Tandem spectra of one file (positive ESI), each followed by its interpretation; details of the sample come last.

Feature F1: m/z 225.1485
strong (>30%): 225.1483 [C13H21O3+ (precursor)] 197.1537 [C12H21O2+ (CO lost)] 121.1014 168.9811 107.0859 [C8H11+] 125.0963 [C8H13O+] 161.1326 [C12H17+ (CH2O2 + H2O lost)] 137.0091 95.0861 [C7H11+]
medium (5-30%): 81.0705 [C6H9+] 85.0290 [C4H5O2+] 123.1170 [C9H15+] 207.1381 [C13H19O2+ (H2O lost)] 119.0858 [C9H11+] 105.0703 [C8H9+] 109.1016 [C8H13+] 93.0704 [C7H9+] 149.0962 [C10H13O+ (C3H8O2 lost)] 179.1430 [C12H19O+ (CH2O2 lost)] 139.1119 [C9H15O+ (C4H6O2 lost)] 165.0913 [C10H13O2+ (C3H8O lost)] 167.1068 [C10H15O2+ (C3H6O lost)]
ID: Ion formula C13H21O3+; adduct and structure open. (p = 0.96). Retention time: 6.8 min.

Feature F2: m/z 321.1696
strong (>30%): 321.1705 [C18H25O5+ (precursor)] 303.1598 [C18H23O4+ (H2O lost)] 275.1646 [C17H23O3+ (CH2O2 lost)] 257.1541 [C17H21O2+ (CH2O2 + H2O lost)] 285.1490 [C18H21O3+ (2 H2O lost)] 243.1380 [C16H19O2+ (C2H6O3 lost)] 261.1482 215.1430 [C15H19O+] 159.1170 [C12H15+] 157.1014 [C12H13+]
medium (5-30%): 173.0962 [C12H13O+] 229.1587 [C16H21O+ (C2H4O4 lost)] 201.1274 [C14H17O+] 173.1324 [C13H17+] 145.1012 119.0858 [C9H11+] 133.1013 161.0964 [C11H13O+] 187.1122 [C13H15O+] 229.1216 171.1169 [C13H15+] 303.1235
ID: Ion formula C18H25O5+; adduct and structure open. (p = 1.00). Retention time: 6.8 min.

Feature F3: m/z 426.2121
strong (>30%): 391.1756 [C21H27O7+ (H2O + NH3 lost)] 373.1646 [C21H25O6+ (2 H2O + NH3 lost)] 345.1700 [C20H25O5+ (CH7NO3 lost)] 409.1880 [C21H29O8+ (NH3 lost)] 363.1808 [C20H27O6+ (CH5NO2 lost)] 331.1545 [C19H23O5+ (C2H9NO3 lost)] 327.1594 [C20H23O4+ (CH9NO4 lost)]
medium (5-30%): 377.1611 [C20H25O7+ (CH7NO lost)] 313.1438 [C19H21O4+] 285.1490 [C18H21O3+] 299.1644 [C19H23O3+] 373.2029 359.1496 [C20H23O6+ (CH9NO2 lost)] 317.1754 [C19H25O4+] 303.1595 [C18H23O4+] 349.1648 [C19H25O6+ (C2H7NO2 lost)] 107.0861 [C8H11+] 355.1539 229.1226 [C15H17O2+] 271.1342 345.2073 243.1376
ID: C21H32NO8+; most likely C21H28O8 as [M+NH4]+. No structure assigned. (p = 0.90). Retention time: 6.8 min.

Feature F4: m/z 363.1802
strong (>30%): 345.1699 [C20H25O5+ (H2O lost)] 363.1805 [C20H27O6+ (precursor)] 299.1644 [C19H23O3+ (CH2O2 + H2O lost)] 327.1592 [C20H23O4+ (2 H2O lost)] 317.1749 [C19H25O4+ (CH2O2 lost)] 285.1488 [C18H21O3+ (C2H6O3 lost)] 271.1693 [C18H23O2+ (C2H4O4 lost)] 281.1539 [C19H21O2+ (CH6O4 lost)]
medium (5-30%): 171.1167 [C13H15+] 303.1592 [C18H23O4+ (C2H4O2 lost)] 157.1010 [C12H13+] 239.1432 [C17H19O+] 257.1538 [C17H21O2+] 107.0859 [C8H11+] 215.1067 [C14H15O2+] 346.1705 173.0960 [C12H13O+] 133.1014 229.1227 [C15H17O2+] 225.1276 [C16H17O+] 253.1590 [C18H21O+] 243.1378 [C16H19O2+]
ID: Ion formula C20H27O6+; adduct and structure open. (p = 1.00). Retention time: 6.8 min.

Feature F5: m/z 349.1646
strong (>30%): 349.1651 [C19H25O6+ (precursor)] 331.1544 [C19H23O5+ (H2O lost)] 285.1490 [C18H21O3+ (CH2O2 + H2O lost)] 303.1597 [C18H23O4+ (CH2O2 lost)] 331.1908 313.1435 [C19H21O4+ (2 H2O lost)] 257.1536 [C17H21O2+ (C2H4O4 lost)] 243.1382 [C16H19O2+] 171.1169 [C13H15+] 157.1012 [C12H13+] 313.1803 271.1336 [C17H19O3+ (C2H6O3 lost)] 229.1226 [C15H17O2+] 289.1444 [C17H21O4+ (C2H4O2 lost)] 107.0859 [C8H11+] 159.1170 [C12H15+] 187.1118 [C13H15O+] 225.1275 [C16H17O+] 285.1846 133.1014 183.1169 [C14H15+] 119.0857 [C9H11+]
ID: Ion formula C19H25O6+; adduct and structure open. (p = 1.00). Retention time: 6.7 min.

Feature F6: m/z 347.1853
strong (>30%): 347.1859 [C20H27O5+ (precursor)] 329.1752 [C20H25O4+ (H2O lost)] 283.1695 [C19H23O2+ (CH2O2 + H2O lost)] 301.1801 [C19H25O3+ (CH2O2 lost)] 241.1221 [C16H17O2+]
medium (5-30%): 329.1389 301.1441 [C18H21O4+ (C2H6O lost)] 311.1648 [C20H23O3+ (2 H2O lost)] 171.1171 [C13H15+] 157.1012 [C12H13+] 241.1587 [C17H21O+] 283.1337 [C18H19O3+ (C2H8O2 lost)] 269.1538 [C18H21O2+ (C2H6O3 lost)] 183.1168 [C14H15+] 187.1120 [C13H15O+] 287.1645 [C18H23O3+ (C2H4O2 lost)] 255.1386 [C17H19O2+ (C3H8O3 lost)] 159.1168 [C12H15+] 199.1117 [C14H15O+] 255.1743 [C18H23O+ (C2H4O4 lost)] 197.1322 [C15H17+] 227.1060
ID: Ion formula C20H27O5+; adduct and structure open. (p = 1.00). Retention time: 6.8 min.

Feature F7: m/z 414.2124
strong (>30%): 379.1758 [C20H27O7+ (H2O + NH3 lost)] 361.1642 333.1699 [C19H25O5+ (CH7NO3 lost)] 351.1805 [C19H27O6+ (CH5NO2 lost)] 319.1542 [C18H23O5+ (C2H9NO3 lost)] 315.1592 [C19H23O4+ (CH9NO4 lost)] 365.1596 [C19H25O7+ (CH7NO lost)] 273.1490 [C17H21O3+] 397.1892 301.1431 347.1490 [C19H23O6+ (CH9NO2 lost)] 287.1644 [C18H23O3+] 343.1538
medium (5-30%): 337.1644 305.1752 [C18H25O4+] 255.1383 [C17H19O2+] 259.1335 241.1235 287.1282 [C17H19O4+] 161.0961 [C11H13O+] 133.1014 361.2023
ID: C20H32NO8+; most likely C20H28O8 as [M+NH4]+. No structure assigned. (p = 0.97). Retention time: 6.8 min.

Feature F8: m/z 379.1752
strong (>30%): 379.1755 [C20H27O7+ (precursor)] 361.1651 [C20H25O6+ (H2O lost)] 315.1598 [C19H23O4+ (CH2O2 + H2O lost)] 343.1547 [C20H23O5+ (2 H2O lost)] 301.1441 [C18H21O4+ (C2H6O3 lost)] 255.1382 [C17H19O2+] 241.1227 [C16H17O2+] 297.1493 [C19H21O3+ (CH6O4 lost)] 273.1490 [C17H21O3+] 283.1337 [C18H19O3+ (C2H8O4 lost)] 269.1540 [C18H21O2+] 333.1706 [C19H25O5+ (CH2O2 lost)] 287.1648 [C18H23O3+ (C2H4O4 lost)] 119.0858 [C9H11+] 159.1170 [C12H15+] 227.1432 [C16H19O+] 133.1015 319.1548 [C18H23O5+ (C2H4O2 lost)] 362.1651 213.1276 [C15H17O+] 157.1010 [C12H13+] 171.1171 [C13H15+]
ID: Ion formula C20H27O7+; adduct and structure open. (p = 1.00). Retention time: 6.8 min.

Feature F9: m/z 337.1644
strong (>30%): 319.1545 [C18H23O5+ (H2O lost)] 273.1490 [C17H21O3+ (CH2O2 + H2O lost)] 337.1647 [C18H25O6+ (precursor)] 291.1597 [C17H23O4+ (CH2O2 lost)] 301.1441 [C18H21O4+ (2 H2O lost)] 259.1333 [C16H19O3+ (C2H6O3 lost)] 231.1380 [C15H19O2+] 245.1541 [C16H21O2+ (C2H4O4 lost)] 145.1014 119.0858 [C9H11+] 171.1171 [C13H15+] 255.1385 [C17H19O2+ (CH6O4 lost)] 217.1226 [C14H17O2+] 213.1276 [C15H17O+] 157.1012 [C12H13+] 159.1171 [C12H15+] 277.1442 [C16H21O4+ (C2H4O2 lost)] 185.1328 [C14H17+] 199.1120 [C14H15O+] 227.1427 107.0859 [C8H11+] 301.1801
ID: Ion formula C18H25O6+; adduct and structure open. (p = 1.00). Retention time: 6.7 min.

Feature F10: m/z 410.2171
strong (>30%): 375.1814 [C21H27O6+ (H2O + NH3 lost)] 357.1702 [C21H25O5+ (2 H2O + NH3 lost)] 329.1755 [C20H25O4+ (CH7NO3 lost)] 393.1922 [C21H29O7+ (NH3 lost)] 375.1427 393.1534 347.1864 [C20H27O5+ (CH5NO2 lost)] 347.1490 [C19H23O6+ (C2H9NO lost)] 311.1645 [C20H23O3+ (CH9NO4 lost)] 315.1598 [C19H23O4+ (C2H9NO3 lost)]
medium (5-30%): 329.1382 301.1439 [C18H21O4+] 269.1517 297.1492 [C19H21O3+] 301.1801 [C19H25O3+] 361.1657 [C20H25O6+ (CH7NO lost)] 333.1703 [C19H25O5+ (C2H7NO2 lost)] 287.1283 339.1598 [C21H23O4+ (H9NO3 lost)] 283.1700 [C19H23O2+] 241.1227 255.1384
ID: C21H32NO7+; most likely C21H28O7 as [M+NH4]+. No structure assigned. (p = 0.98). Retention time: 6.7 min.

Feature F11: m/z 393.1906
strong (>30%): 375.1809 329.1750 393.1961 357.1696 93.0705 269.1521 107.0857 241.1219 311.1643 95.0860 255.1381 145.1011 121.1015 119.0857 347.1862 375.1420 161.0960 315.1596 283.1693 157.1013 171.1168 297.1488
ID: Not annotated. Retention time: 6.7 min.

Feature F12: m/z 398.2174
strong (>30%): 363.1808 [C20H27O6+ (H2O + NH3 lost)] 345.1700 [C20H25O5+ (2 H2O + NH3 lost)] 317.1751 [C19H25O4+ (CH7NO3 lost)] 363.1427 335.1489 381.1920 [C20H29O7+ (NH3 lost)] 299.1645 [C19H23O3+ (CH9NO4 lost)] 381.1534 335.1859 [C19H27O5+ (CH5NO2 lost)] 317.1384 [C18H21O5+ (C2H11NO2 lost)] 303.1593 [C18H23O4+ (C2H9NO3 lost)]
medium (5-30%): 349.1277 285.1488 [C18H21O3+] 257.1539 [C17H21O2+] 289.1436 [C17H21O4+] 303.1227 [C17H19O5+ (C3H13NO2 lost)] 321.1331 271.1678 345.1326 275.1281 135.0806 [C9H11O+] 349.1657 [C19H25O6+ (CH7NO lost)]
ID: C20H32NO7+; most likely C20H28O7 as [M+NH4]+. No structure assigned. (p = 0.99). Retention time: 6.8 min.

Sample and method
Source given for the study: environmental samples
MS platform: Q Exactive
Preparation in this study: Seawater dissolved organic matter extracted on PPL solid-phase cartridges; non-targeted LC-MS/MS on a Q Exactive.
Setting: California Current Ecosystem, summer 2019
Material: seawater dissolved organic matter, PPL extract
Extract: PPL solid-phase extraction
Title: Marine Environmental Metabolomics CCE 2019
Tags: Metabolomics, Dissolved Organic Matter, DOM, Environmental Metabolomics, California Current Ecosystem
